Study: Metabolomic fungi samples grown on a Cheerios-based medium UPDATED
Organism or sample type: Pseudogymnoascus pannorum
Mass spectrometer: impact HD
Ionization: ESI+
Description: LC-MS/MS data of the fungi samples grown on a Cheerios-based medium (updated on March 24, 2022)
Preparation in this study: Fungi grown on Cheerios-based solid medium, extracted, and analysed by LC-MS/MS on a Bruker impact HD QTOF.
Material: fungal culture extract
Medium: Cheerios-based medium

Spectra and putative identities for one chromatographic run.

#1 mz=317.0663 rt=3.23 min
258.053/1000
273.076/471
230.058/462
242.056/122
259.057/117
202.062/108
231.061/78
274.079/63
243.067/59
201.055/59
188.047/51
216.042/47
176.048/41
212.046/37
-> Composition C16H13O7+; not identified further. Estimated probability 1.00.

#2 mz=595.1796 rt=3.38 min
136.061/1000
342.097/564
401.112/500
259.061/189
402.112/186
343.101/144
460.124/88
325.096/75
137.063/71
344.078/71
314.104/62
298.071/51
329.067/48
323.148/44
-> No annotation.

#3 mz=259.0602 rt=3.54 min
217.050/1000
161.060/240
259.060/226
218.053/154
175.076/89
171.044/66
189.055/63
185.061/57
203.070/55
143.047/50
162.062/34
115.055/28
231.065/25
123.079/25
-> C14H11O5+; most likely C14H10O5 as [M+H]+. No structure assigned. Estimated probability 0.98.
Structure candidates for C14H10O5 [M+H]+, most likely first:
- 8,10-dihydroxy-5-methylbenzo[h]chromene-2,4-dione, Cc1cc2cc(O)cc(O)c2c2c1C(=O)CC(=O)O2: 0.30
- something else: 0.70

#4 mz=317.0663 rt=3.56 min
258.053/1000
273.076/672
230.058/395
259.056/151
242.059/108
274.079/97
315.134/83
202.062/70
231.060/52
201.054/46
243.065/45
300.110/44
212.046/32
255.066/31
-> Composition C16H13O7+; not identified further. Estimated probability 1.00.

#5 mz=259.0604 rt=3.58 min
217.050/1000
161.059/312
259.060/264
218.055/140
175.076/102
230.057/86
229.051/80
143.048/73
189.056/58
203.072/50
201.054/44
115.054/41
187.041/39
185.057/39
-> C14H11O5+; most likely C14H10O5 as [M+H]+. No structure assigned. Estimated probability 0.95.
Structure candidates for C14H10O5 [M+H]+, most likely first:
- 8,10-dihydroxy-5-methylbenzo[h]chromene-2,4-dione, Cc1cc2cc(O)cc(O)c2c2c1C(=O)CC(=O)O2: 0.30
- something else: 0.70

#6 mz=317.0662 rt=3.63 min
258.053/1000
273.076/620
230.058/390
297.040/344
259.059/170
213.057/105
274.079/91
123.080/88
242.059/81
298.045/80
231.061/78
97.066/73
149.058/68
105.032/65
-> Composition C16H13O7+; not identified further. Estimated probability 0.99.

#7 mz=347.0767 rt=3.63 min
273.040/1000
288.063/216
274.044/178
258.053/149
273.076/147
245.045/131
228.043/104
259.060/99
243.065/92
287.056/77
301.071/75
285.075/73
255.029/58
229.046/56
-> C17H15O8+; most likely C17H14O8 as [M+H]+. No structure assigned. Estimated probability 0.94.
Structure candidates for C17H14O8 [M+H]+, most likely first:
- COC(=O)C1=CC(=O)C=C(OC)C12OC(=O)c1c(O)cc(C)cc1O2: 0.14
- something else: 0.86

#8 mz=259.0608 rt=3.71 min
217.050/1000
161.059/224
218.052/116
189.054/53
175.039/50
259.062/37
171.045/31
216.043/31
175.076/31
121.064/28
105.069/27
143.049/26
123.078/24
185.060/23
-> C14H11O5+; most likely C14H10O5 as [M+H]+. No structure assigned. Estimated probability 0.96.
Structure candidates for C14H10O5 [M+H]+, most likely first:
- 8,10-dihydroxy-5-methylbenzo[h]chromene-2,4-dione, Cc1cc2cc(O)cc(O)c2c2c1C(=O)CC(=O)O2: 0.30
- something else: 0.70

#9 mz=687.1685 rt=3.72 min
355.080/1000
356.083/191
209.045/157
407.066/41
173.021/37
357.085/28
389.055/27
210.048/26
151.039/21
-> Composition C34H32NaO14+; not identified further. Likely class: Benzene and substituted derivatives. Estimated probability 0.98.

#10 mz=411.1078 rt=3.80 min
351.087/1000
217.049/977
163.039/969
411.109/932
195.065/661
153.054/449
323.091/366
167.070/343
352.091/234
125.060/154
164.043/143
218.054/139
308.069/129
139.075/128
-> Composition C22H19O8+; not identified further. Estimated probability 0.98.

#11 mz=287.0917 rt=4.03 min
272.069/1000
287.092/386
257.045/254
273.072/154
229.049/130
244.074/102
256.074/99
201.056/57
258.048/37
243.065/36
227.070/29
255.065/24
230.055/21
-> C16H15O5+; most likely C16H14O5 as [M+H]+. No structure assigned. Estimated probability 0.97.

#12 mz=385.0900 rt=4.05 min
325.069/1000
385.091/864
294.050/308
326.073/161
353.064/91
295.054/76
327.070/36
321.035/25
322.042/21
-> [M+Na]+, C18H18O8, COC(=O)c1cc(O)cc(OC)c1Oc1cc(C)cc(O)c1C(=O)OC, methyl asterrate [level 2]

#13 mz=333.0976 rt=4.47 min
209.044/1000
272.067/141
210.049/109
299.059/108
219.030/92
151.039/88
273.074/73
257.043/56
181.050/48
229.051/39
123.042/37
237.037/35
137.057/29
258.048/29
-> Level 3: C17H16O7 | [M+H]+ | sulochrin or isomer | COC(=O)c1cc(O)cc(OC)c1C(=O)c1c(O)cc(C)cc1O

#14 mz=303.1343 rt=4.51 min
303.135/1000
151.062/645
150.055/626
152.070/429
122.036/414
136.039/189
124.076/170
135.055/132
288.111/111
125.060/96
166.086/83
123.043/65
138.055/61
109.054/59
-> Composition C16H19N2O4+; not identified further. Estimated probability 0.99.

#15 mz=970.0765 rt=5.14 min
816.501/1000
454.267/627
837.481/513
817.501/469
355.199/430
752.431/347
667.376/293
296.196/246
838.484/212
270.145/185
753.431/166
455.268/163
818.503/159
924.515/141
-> No confident match or formula.

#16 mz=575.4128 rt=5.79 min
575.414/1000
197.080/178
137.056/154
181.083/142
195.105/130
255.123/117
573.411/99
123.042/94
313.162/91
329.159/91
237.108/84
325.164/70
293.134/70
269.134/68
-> Unassigned.

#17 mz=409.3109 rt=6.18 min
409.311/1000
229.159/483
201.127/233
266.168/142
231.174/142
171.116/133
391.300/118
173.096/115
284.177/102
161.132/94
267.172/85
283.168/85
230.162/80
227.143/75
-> Composition C28H41O2+; not identified further. Estimated probability 0.99.
Structure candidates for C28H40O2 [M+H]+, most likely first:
- Ganodermaside B, CC(C)C(C)C=CC(C)C1CC(O)C2=C3C=CC4=CC(=O)CCC4(C)C3CCC21C: 0.09
- CC(C)C(C)C=CC(C)C1CC(=O)C2C3=C(CCC21C)C1(C)CCCCC1=CC3=O (in silico): 0.05
- something else: 0.86

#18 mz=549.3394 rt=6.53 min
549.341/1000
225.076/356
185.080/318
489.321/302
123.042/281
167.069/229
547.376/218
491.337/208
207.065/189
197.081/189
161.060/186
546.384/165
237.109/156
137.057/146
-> No confident match or formula.

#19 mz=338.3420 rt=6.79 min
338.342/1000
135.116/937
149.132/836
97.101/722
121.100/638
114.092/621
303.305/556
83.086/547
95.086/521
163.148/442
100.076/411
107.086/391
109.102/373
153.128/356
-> Composition C22H44NO+; not identified further. Likely class: Fatty Acyls. Estimated probability 1.00.

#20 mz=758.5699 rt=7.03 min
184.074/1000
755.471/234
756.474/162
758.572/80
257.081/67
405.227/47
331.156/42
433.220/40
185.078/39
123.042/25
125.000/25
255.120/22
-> phosphatidylcholine; PC 34:2; C42H80NO8P; [M+H]+. Only the total of carbons and double bonds is known.

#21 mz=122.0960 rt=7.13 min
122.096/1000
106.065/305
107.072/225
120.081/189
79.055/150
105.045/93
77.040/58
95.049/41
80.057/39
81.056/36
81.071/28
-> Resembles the [M+H]+ spectrum of 3,5-Dimethylpyridine (Cc1cncc(C)c1, m/z 108.0808); the precursor differs by +CH2. Likely C8H11N, observed as [M+H]+. Likely change: one more CH2 (methylated form or homolog). The formula is firmer than the structure.

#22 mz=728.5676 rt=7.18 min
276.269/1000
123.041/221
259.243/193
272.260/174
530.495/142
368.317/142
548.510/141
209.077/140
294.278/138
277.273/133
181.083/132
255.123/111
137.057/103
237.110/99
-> C41H78NO9+; most likely C41H77NO9 as [M+H]+. No structure assigned. Likely class: Sphingolipids. Estimated probability 0.91.

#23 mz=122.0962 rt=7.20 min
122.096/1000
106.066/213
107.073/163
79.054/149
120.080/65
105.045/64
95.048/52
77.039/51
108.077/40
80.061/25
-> C8H12N+; most likely C8H11N as [M+H]+. No structure assigned. Likely class: Pyridines and derivatives. Estimated probability 1.00.
Structure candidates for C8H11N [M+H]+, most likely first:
- 2,4,6-Trimethylpyridine, Cc1cc(C)nc(C)c1: 0.38
- 2,3,6-trimethylpyridine, Cc1ccc(C)c(C)n1: 0.04
- something else: 0.58

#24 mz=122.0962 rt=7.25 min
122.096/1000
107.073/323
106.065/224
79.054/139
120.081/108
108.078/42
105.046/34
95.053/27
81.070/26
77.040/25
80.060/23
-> C8H12N+; most likely C8H11N as [M+H]+. No structure assigned. Likely class: Pyridines and derivatives. Estimated probability 1.00.
Structure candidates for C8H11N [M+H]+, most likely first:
- 2,4,6-Trimethylpyridine, Cc1cc(C)nc(C)c1: 0.38
- 2,3,6-trimethylpyridine, Cc1ccc(C)c(C)n1: 0.04
- something else: 0.58

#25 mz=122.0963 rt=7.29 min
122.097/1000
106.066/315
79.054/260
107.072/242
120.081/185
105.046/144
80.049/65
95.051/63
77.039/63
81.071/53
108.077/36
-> C8H12N+; most likely C8H11N as [M+H]+. No structure assigned. Estimated probability 1.00.
Structure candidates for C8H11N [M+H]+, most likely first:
- 2,4,6-Trimethylpyridine, Cc1cc(C)nc(C)c1: 0.38
- 2,3,6-trimethylpyridine, Cc1ccc(C)c(C)n1: 0.04
- something else: 0.58

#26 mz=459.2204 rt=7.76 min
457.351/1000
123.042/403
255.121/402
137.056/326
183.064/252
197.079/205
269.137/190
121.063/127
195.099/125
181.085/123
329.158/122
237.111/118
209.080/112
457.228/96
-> No annotation.

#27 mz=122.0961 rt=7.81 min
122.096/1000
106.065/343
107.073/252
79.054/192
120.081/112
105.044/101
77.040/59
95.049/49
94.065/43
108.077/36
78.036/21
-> Composition C8H12N+; not identified further. Estimated probability 0.92.

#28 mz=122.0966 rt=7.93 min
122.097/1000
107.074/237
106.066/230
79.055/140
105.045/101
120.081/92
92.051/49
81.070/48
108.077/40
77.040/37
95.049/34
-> C8H12N+; most likely C8H11N as [M+H]+. No structure assigned. Estimated probability 1.00.
Structure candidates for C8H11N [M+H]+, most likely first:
- 2,4,6-Trimethylpyridine, Cc1cc(C)nc(C)c1: 0.38
- 2,3,6-trimethylpyridine, Cc1ccc(C)c(C)n1: 0.04
- something else: 0.58

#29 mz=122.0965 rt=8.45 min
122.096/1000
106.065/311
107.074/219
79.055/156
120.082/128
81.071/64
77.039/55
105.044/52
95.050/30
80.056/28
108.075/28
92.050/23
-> C8H12N+; most likely C8H11N as [M+H]+. No structure assigned. Likely class: Pyridines and derivatives. Estimated probability 1.00.
Structure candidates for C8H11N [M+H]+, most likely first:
- 2,4,6-Trimethylpyridine, Cc1cc(C)nc(C)c1: 0.38
- 2,3,6-trimethylpyridine, Cc1ccc(C)c(C)n1: 0.04
- something else: 0.58

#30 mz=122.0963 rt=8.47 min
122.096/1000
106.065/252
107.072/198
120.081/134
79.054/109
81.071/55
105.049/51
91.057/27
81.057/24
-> C8H12N+; most likely C8H11N as [M+H]+. No structure assigned. Estimated probability 0.98.
Structure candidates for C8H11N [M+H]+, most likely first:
- 2,4,6-Trimethylpyridine, Cc1cc(C)nc(C)c1: 0.38
- 2,3,6-trimethylpyridine, Cc1ccc(C)c(C)n1: 0.04
- something else: 0.58

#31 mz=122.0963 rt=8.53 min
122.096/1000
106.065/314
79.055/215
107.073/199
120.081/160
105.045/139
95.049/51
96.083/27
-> C8H12N+; most likely C8H11N as [M+H]+. No structure assigned. Estimated probability 0.99.
Structure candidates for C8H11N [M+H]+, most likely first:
- 2,4,6-Trimethylpyridine, Cc1cc(C)nc(C)c1: 0.38
- 2,3,6-trimethylpyridine, Cc1ccc(C)c(C)n1: 0.04
- something else: 0.58

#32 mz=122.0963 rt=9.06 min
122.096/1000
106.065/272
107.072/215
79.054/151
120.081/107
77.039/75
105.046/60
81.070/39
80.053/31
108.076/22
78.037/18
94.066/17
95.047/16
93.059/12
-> Composition C8H12N+; not identified further. Estimated probability 0.92.

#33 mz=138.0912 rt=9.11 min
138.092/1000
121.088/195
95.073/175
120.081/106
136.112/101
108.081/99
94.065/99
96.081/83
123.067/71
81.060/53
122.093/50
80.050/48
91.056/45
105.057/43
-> C8H12NO+; most likely C8H11NO as [M+H]+. No structure assigned. Estimated probability 0.89.

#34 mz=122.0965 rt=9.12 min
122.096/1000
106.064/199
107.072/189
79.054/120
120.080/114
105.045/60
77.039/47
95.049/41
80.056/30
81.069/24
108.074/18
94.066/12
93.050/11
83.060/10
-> C8H12N+; most likely C8H11N as [M+H]+. No structure assigned. Likely class: Pyridines and derivatives. Estimated probability 1.00.
Structure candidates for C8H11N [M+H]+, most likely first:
- 2,4,6-Trimethylpyridine, Cc1cc(C)nc(C)c1: 0.38
- 2,3,6-trimethylpyridine, Cc1ccc(C)c(C)n1: 0.04
- something else: 0.58

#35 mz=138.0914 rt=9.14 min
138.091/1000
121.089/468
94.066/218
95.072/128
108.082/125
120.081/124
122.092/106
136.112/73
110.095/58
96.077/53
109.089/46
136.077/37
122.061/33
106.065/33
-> C8H12NO+; most likely C8H11NO as [M+H]+. No structure assigned. Estimated probability 0.92.

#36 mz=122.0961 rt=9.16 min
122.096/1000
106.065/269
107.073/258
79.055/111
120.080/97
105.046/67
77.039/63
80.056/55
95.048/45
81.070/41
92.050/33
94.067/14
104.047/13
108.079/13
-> C8H12N+; most likely C8H11N as [M+H]+. No structure assigned. Estimated probability 0.89.
Structure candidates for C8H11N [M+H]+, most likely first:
- 2,4,6-Trimethylpyridine, Cc1cc(C)nc(C)c1: 0.21
- 3,5-Xylidine, Cc1cc(C)cc(N)c1: 0.04
- 2,3-Xylidine, Cc1cccc(N)c1C: 0.03
- 2,4-Dimethylaniline, Cc1ccc(N)c(C)c1: 0.03
- something else: 0.69
